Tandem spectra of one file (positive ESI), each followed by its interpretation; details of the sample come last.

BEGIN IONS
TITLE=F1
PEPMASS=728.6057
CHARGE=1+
264.268 42 C18H34N+
337.273 13 C21H37O3+
338.277 18
339.282 13
530.532 12 C36H68NO+
548.539 49 C36H70NO2+
551.504 72 C35H67O4+
587.529 39
692.524 28
710.594 100 C42H80NO7+ (H2O lost)
END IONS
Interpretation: Lipid: HexCer 18:1;O2/18:0 (C42H81NO8, [M+H]+). RT 6.8 min.

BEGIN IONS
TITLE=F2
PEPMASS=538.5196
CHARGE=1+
252.269 7 C17H34N+
264.269 79 C18H34N+
282.279 11 C18H36NO+
490.500 3
502.499 10 C34H64NO+ (2 H2O lost)
520.510 100 C34H66NO2+ (H2O lost)
538.520 12 C34H68NO3+ (precursor)
END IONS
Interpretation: Level 3: Cer 18:1;O2/16:0 | C34H67NO3 | [M+H]+. RT 6.8 min.

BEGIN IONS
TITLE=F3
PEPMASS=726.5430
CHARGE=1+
337.274 47 C21H37O3+
339.289 12 C21H39O3+
388.261 6 C20H39NO4P+
390.277 26 C20H41NO4P+
460.282 4 C23H43NO6P+
520.509 2 C34H66NO2+
585.524 22 C39H69O3+
609.523 3
708.532 2 C41H75NO6P+ (H2O lost)
726.543 100 C41H77NO7P+ (precursor)
END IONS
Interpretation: Composition C41H77NO7P+; not identified further. Confidence 0.99. RT 6.8 min.

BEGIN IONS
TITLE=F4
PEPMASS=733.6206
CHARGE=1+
184.073 38 C5H15NO4P+
292.300 4 C20H38N+
337.274 48 C21H37O3+
339.291 12
388.262 4
390.277 19
585.523 21
708.538 2
726.544 52
733.620 100 C41H86N2O6P+ (precursor)
END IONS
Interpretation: Level 3: SM 36:0;O2 | C41H85N2O6P | [M+H]+. RT 6.8 min.

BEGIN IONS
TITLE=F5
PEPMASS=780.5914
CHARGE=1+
184.073 25 C5H15NO4P+
185.076 2
186.077 1
378.278 2
385.274 5 C25H37O3+
621.525 1
639.536 7
761.583 1
762.590 24
780.588 100 C45H83NO7P+ (precursor)
END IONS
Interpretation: Composition C45H83NO7P+; not identified further. Likely class: Glycerophospholipids. Confidence 0.92. RT 6.8 min.

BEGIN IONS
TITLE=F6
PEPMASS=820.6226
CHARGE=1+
184.073 100 C5H15NO4P+
603.535 2
651.535 2
786.603 38
820.620 47 C48H87NO7P+ (precursor)
END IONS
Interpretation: Lipid: PC O-40:6 (C48H86NO7P, [M+H]+). RT 6.8 min.

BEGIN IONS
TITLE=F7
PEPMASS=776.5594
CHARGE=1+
184.072 2
361.272 2
387.289 55 C25H39O3+
390.277 25 C20H41NO4P+
510.296 4 C27H45NO6P+
627.536 15 C41H71O4+
635.539 19 C43H71O3+
758.549 2 C45H77NO6P+ (H2O lost)
768.562 11
776.560 100 C45H79NO7P+ (precursor)
END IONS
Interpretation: Composition C45H79NO7P+; not identified further. Likely class: Glycerophospholipids. Confidence 0.99. RT 6.8 min.

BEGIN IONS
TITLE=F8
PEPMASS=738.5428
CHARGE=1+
203.179 2 C15H23+
280.299 2 C19H38N+
361.274 39 C23H37O3+
378.277 24
484.282 3 C25H43NO6P+
597.524 13 C40H69O3+
603.534 2 C39H71O4+
651.534 7
720.532 2 C42H75NO6P+ (H2O lost)
738.545 100 C42H77NO7P+ (precursor)
END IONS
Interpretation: Ion C42H77NO7P+, likely [M+H]+ of C42H76NO7P; structure open. Likely class: Glycerophospholipids. Confidence 0.98. RT 6.9 min.

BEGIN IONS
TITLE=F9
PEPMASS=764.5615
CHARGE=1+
325.274 2 C20H37O3+
337.273 6 C21H37O3+
378.276 18 C19H41NO4P+
387.289 40 C25H39O3+
510.297 3 C27H45NO6P+
547.471 9 C35H63O4+
582.511 3
623.539 13
714.541 11 C40H77NO7P+ (C4H2 lost)
764.560 100 C44H79NO7P+ (precursor)
END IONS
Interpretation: Ion C44H79NO7P+, likely [M+H]+ of C44H78NO7P; structure open. Likely class: Glycerophospholipids. Confidence 0.94. RT 7.0 min.

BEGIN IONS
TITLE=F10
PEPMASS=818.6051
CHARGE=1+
184.073 32 C5H15NO4P+
550.328 1
633.584 2
677.550 6
760.584 10
786.602 12
816.012 1
818.605 100 C48H85NO7P+ (precursor)
END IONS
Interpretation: Level 3: PC O-40:7 | C48H84NO7P | [M+H]+. RT 7.0 min.

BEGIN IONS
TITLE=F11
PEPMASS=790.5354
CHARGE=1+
184.073 7
185.076 2
186.077 2
341.306 19 C21H41O3+
395.317 2
605.552 2
627.536 61
649.517 15
747.496 7 C41H73NaO8P+ (C2H5N lost)
790.541 100 C43H78NNaO8P+ (precursor)
END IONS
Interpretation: Composition C43H78NNaO8P+; not identified further. Confidence 0.92. RT 7.0 min.

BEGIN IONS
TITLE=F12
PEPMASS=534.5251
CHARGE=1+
195.036 3
252.269 9 C17H34N+
264.270 85 C18H34N+
270.280 2
282.280 14 C18H36NO+
504.513 5 C34H66NO+ (CH2O lost)
516.515 13 C35H66NO+ (H2O lost)
534.524 100 C35H68NO2+ (precursor)
END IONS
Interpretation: Composition C35H68NO2+; not identified further. Confidence 1.00. RT 7.1 min.

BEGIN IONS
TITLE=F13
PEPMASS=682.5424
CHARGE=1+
313.273 36 C19H37O3+
337.273 79 C21H37O3+
361.274 12 C23H37O3+
364.261 15 C22H36O4+•
385.273 15 C25H37O3+
610.582 11
616.173 14
665.513 18 C43H69O5+ (NH3 lost)
676.529 44
682.538 100 C43H72NO5+ (precursor)
END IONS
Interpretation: Lipid: DG 40:8 (C43H68O5, [M+NH4]+). Sum composition; the individual chains are not resolved. RT 7.1 min.

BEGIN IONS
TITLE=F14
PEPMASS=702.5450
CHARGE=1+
313.274 62 C19H37O3+
339.290 47 C21H39O3+
364.262 23
390.277 39 C20H41NO4P+
436.282 4 C21H43NO6P+
462.298 3 C23H45NO6P+
561.524 29 C37H69O3+
682.542 4
684.532 5 C39H75NO6P+ (H2O lost)
702.542 100 C39H77NO7P+ (precursor)
END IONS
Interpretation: Ion C39H77NO7P+, likely [M+H]+ of C39H76NO7P; structure open. Likely class: Glycerophospholipids. Confidence 0.98. RT 7.1 min.

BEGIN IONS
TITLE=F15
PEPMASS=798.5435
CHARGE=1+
184.073 3
294.316 3 C20H40N+
307.300 2 C21H39O+
385.274 22 C25H37O3+
392.293 9
635.542 4 C43H71O3+
657.520 7
755.498 16 C43H73NaO7P+ (C2H5N lost)
776.560 4
798.543 100 C45H78NNaO7P+ (precursor)
END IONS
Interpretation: Composition C45H78NNaO7P+; not identified further. Likely class: Glycerophospholipids. This ion alone may not settle the call. Confidence 0.97. RT 7.2 min.

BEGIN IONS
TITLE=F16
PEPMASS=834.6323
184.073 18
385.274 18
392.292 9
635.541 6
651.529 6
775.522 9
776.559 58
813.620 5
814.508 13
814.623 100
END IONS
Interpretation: Unknown. RT 7.2 min.

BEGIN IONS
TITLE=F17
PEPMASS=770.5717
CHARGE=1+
184.073 24 C5H15NO4P+
339.290 6 C21H39O3+
341.304 4
390.277 2
629.550 100 C41H73O4+
728.559 5 C41H79NO7P+ (C2H2O lost)
END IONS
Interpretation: Composition C43H81NO8P+; not identified further. Confidence 1.00. RT 7.2 min.

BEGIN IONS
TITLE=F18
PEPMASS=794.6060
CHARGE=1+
184.073 17 C5H15NO4P+
526.329 1
653.550 21
785.647 5
792.095 1
794.602 100 C46H85NO7P+ (precursor)
END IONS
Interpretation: [M+H]+ of PC O-38:5, C46H84NO7P (rule-based lipid annotation). RT 7.2 min.

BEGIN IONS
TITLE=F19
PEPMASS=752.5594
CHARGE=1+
294.315 3 C20H40N+
307.299 2 C21H39O+
361.273 55 C23H37O3+
392.293 41 C20H43NO4P+
484.282 6 C25H43NO6P+
579.534 8 C37H71O4+
611.539 22 C41H71O3+
734.545 4 C43H77NO6P+ (H2O lost)
742.542 3
752.558 100 C43H79NO7P+ (precursor)
END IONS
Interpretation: [M+H]+ of PE O-38:5, C43H78NO7P. Confidence 0.98. RT 7.3 min.

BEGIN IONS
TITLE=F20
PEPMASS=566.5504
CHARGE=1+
252.269 6 C17H34N+
264.269 66 C18H34N+
282.279 10 C18H36NO+
518.531 3
530.530 11 C36H68NO+ (2 H2O lost)
548.540 100 C36H70NO2+ (H2O lost)
566.551 17 C36H72NO3+ (precursor)
END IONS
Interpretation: ceramide; Cer 18:1;O2/18:0; C36H71NO3; [M+H]+. RT 7.4 min.

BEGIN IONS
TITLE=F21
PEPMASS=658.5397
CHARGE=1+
293.227 7 C22H29+
311.238 12 C22H31O+
313.275 100 C19H37O3+
385.274 19 C25H37O3+
548.541 2
623.504 12 C41H67O4+ (H2O + NH3 lost)
624.606 9
641.514 21 C41H69O5+ (NH3 lost)
655.567 16
658.541 91 C41H72NO5+ (precursor)
END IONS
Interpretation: diacylglycerol; DG 16:0_22:6; C41H68O5; [M+NH4]+. Double-bond positions are not determined. RT 7.4 min.

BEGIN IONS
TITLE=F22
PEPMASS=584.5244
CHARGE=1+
264.269 6 C18H34N+
265.272 6
285.243 22 C17H33O3+
311.259 39 C19H35O3+
313.274 46 C19H37O3+
339.290 22 C21H39O3+
549.488 100 C35H65O4+ (H2O + NH3 lost)
567.499 9 C35H67O5+ (NH3 lost)
584.525 36 C35H70NO5+ (precursor)
END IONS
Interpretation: [M+NH4]+ of DG 32:1, C35H66O5 (rule-based lipid annotation). RT 7.4 min.

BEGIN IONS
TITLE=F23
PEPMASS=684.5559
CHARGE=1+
293.227 7 C22H29+
311.237 12 C22H31O+
339.290 91 C21H39O3+
385.273 18 C25H37O3+
549.486 5 C35H65O4+
589.481 11 C37H65O5+ (C6H9N lost)
643.526 9 C41H71O5+ (C2H3N lost)
649.518 11 C43H69O4+ (H2O + NH3 lost)
667.530 22 C43H71O5+ (NH3 lost)
684.556 100 C43H74NO5+ (precursor)
END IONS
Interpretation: Level 3: DG 18:1_22:6 | C43H70O5 | [M+NH4]+. Double-bond positions are not determined. RT 7.5 min.

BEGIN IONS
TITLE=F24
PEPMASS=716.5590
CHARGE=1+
311.238 9 C22H31O+
325.274 7 C20H37O3+
339.290 100 C21H39O3+
378.276 6 C19H41NO4P+
385.275 17 C25H37O3+
575.534 5
649.520 12
667.533 19 C39H74NO5P+•
684.557 64
716.559 46 C40H79NO7P+ (precursor)
END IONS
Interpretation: Ion C40H79NO7P+, likely [M+H]+ of C40H78NO7P; structure open. Likely class: Glycerophospholipids. Confidence 0.98. RT 7.5 min.

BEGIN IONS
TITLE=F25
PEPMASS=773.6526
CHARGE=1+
184.073 25 C5H15NO4P+
483.368 2
615.571 3 C41H75O3+
631.567 3
632.569 37
638.606 4
713.467 1
725.568 2
756.572 17
773.648 100 C44H90N2O6P+ (precursor)
END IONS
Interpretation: Level 3: SM 39:1;O2 | C44H89N2O6P | [M+H]+. RT 7.5 min.

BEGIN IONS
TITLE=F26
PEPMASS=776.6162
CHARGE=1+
184.073 21 C5H15NO4P+
385.274 3
392.292 1 C20H43NO4P+
631.566 1
632.569 14
635.541 1 C36H76O6P+
733.516 1
756.570 1
773.652 21
776.614 100 C43H87NO8P+ (precursor)
END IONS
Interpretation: PC 35:0, C43H86NO8P, [M+H]+; phosphatidylcholine by its class-specific fragments. RT 7.5 min.

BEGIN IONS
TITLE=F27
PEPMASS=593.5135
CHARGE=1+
263.238 4
311.257 2
313.274 19 C19H37O3+
337.273 10 C21H37O3+
339.290 3
575.504 100 C37H67O4+ (H2O lost)
593.514 27 C37H69O5+ (precursor)
END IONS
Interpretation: Ion C37H69O5+, likely [M+H]+ of C37H68O5; structure open. Confidence 1.00. RT 7.5 min.

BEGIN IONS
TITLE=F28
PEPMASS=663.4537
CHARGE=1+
327.078 6
383.141 12 C22H24O4P+
439.203 28 C26H32O4P+
495.264 69 C30H40O4P+
551.326 83 C34H48O4P+
607.389 100 C38H56O4P+ (C4H8 lost)
639.496 6
661.360 4
663.452 90 C42H64O4P+ (precursor)
END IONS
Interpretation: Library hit: Tris(2,4-di-tert-butylphenyl)phosphate; C42H63O4P; [M+H]+; CC(C)(C)c1ccc(OP(=O)(Oc2ccc(C(C)(C)C)cc2C(C)(C)C)Oc2ccc(C(C)(C)C)cc2C(C)(C)C)c(C(C)(C)C)c1. RT 7.5 min.

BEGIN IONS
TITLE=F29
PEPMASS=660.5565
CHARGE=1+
269.227 11 C20H29+
287.237 19 C20H31O+
313.273 20 C19H37O3+
339.290 100 C21H39O3+
361.274 23 C23H37O3+
387.290 13 C25H39O3+
625.519 29 C41H69O4+ (H2O + NH3 lost)
643.530 57 C41H71O5+ (NH3 lost)
651.542 9
660.556 100 C41H74NO5+ (precursor)
END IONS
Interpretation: diacylglycerol; DG 38:5; C41H70O5; [M+NH4]+. RT 7.6 min.

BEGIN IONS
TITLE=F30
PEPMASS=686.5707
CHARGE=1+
313.251 7 C22H33O+
315.267 5 C22H35O+
337.273 26 C21H37O3+
339.289 33 C21H39O3+
387.289 23 C25H39O3+
389.306 21 C25H41O3+
651.534 23 C43H71O4+ (H2O + NH3 lost)
660.557 3 C41H74NO5+ (C2H2 lost)
669.545 71 C43H73O5+ (NH3 lost)
686.573 100 C43H76NO5+ (precursor)
END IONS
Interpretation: [M+NH4]+ of DG 40:6, C43H72O5 (rule-based lipid annotation). RT 7.6 min.

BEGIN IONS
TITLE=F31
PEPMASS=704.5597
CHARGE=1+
294.315 3 C20H40N+
307.298 3
313.274 64 C19H37O3+
392.293 37 C20H43NO4P+
436.282 4 C21H43NO6P+
563.541 16 C37H71O3+
669.546 5
686.438 12
686.562 7
704.559 100 C39H79NO7P+ (precursor)
END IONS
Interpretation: Composition C39H79NO7P+; not identified further. Likely class: Glycerophospholipids. Confidence 1.00. RT 7.6 min.

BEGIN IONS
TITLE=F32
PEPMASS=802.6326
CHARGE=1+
164.007 3
184.073 100 C5H15NO4P+
491.251 3
605.550 9 C39H73O4+
639.568 3
661.549 8
742.500 8
746.605 90 C42H85NO7P+ (C3H4O lost)
759.529 34
800.095 4
END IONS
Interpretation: Lipid: PC 37:1 (C45H88NO8P, [M+H]+). RT 7.6 min.

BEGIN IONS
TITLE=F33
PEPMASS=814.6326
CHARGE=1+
184.073 20 C5H15NO4P+
661.556 1
759.527 3
802.627 15
812.055 1
814.631 100 C46H89NO8P+ (precursor)
END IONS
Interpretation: Lipid: PC 38:2 (C46H88NO8P, [M+H]+). RT 7.6 min.

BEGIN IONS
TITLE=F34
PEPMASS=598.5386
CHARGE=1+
299.259 49 C18H35O3+
313.274 20 C19H37O3+
325.274 11 C20H37O3+
339.289 39 C21H39O3+
429.374 11
537.488 22 C34H65O4+ (C2H7NO lost)
550.559 8
563.504 100 C36H67O4+ (H2O + NH3 lost)
568.563 12
598.539 33 C36H72NO5+ (precursor)
END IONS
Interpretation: Lipid: DG 33:1 (C36H68O5, [M+NH4]+). RT 7.6 min.

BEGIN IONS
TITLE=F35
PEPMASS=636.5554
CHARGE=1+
245.227 4
263.238 8 C18H31O+
265.253 4 C18H33O+
337.274 71 C21H37O3+
339.289 71 C21H39O3+
527.483 4
545.493 3
601.518 100 C39H69O4+ (H2O + NH3 lost)
619.529 33 C39H71O5+ (NH3 lost)
636.556 22 C39H74NO5+ (precursor)
END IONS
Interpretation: Lipid: DG 18:1_18:2 (C39H70O5, [M+NH4]+). RT 7.6 min.

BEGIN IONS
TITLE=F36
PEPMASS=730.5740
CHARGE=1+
294.316 3 C20H40N+
307.301 3 C21H39O+
339.290 75 C21H39O3+
367.322 4 C23H43O3+
392.294 46
462.299 5 C23H45NO6P+
589.556 23 C39H73O3+
691.531 4
712.566 4 C41H79NO6P+ (H2O lost)
730.575 100 C41H81NO7P+ (precursor)
END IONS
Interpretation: Composition C41H81NO7P+; not identified further. Confidence 1.00. RT 7.7 min.

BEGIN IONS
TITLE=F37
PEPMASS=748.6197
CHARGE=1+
184.073 21 C5H15NO4P+
294.318 1
307.303 1
339.291 14 C21H39O3+
367.323 1
392.295 5
589.555 2 C39H73O3+
730.575 7
746.264 1
748.622 100 C42H87NO7P+ (precursor)
END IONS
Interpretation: [M+H]+ of PC O-34:0, C42H86NO7P (rule-based lipid annotation). RT 7.7 min.

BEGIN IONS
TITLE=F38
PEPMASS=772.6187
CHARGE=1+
184.073 34 C5H15NO4P+
631.562 4
748.623 63
772.622 100 C44H87NO7P+ (precursor)
END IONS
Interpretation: ether phosphatidylcholine; PC O-36:2; C44H86NO7P; [M+H]+. RT 7.7 min.

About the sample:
Organism or sample type: Rattus norvegicus
Preparation in this study: Lipid extraction from supraspinatus muscle.
Time: 30 days after surgery
Health: rotator cuff tear
Material: supraspinatus muscle
Setting: left shoulder
Title: Metabolomics Workbench ST000666 - GNPS - Rat Rotator Cuff Lipidomics
Tags: Metabolomics Workbench, ST000666, MS analysis
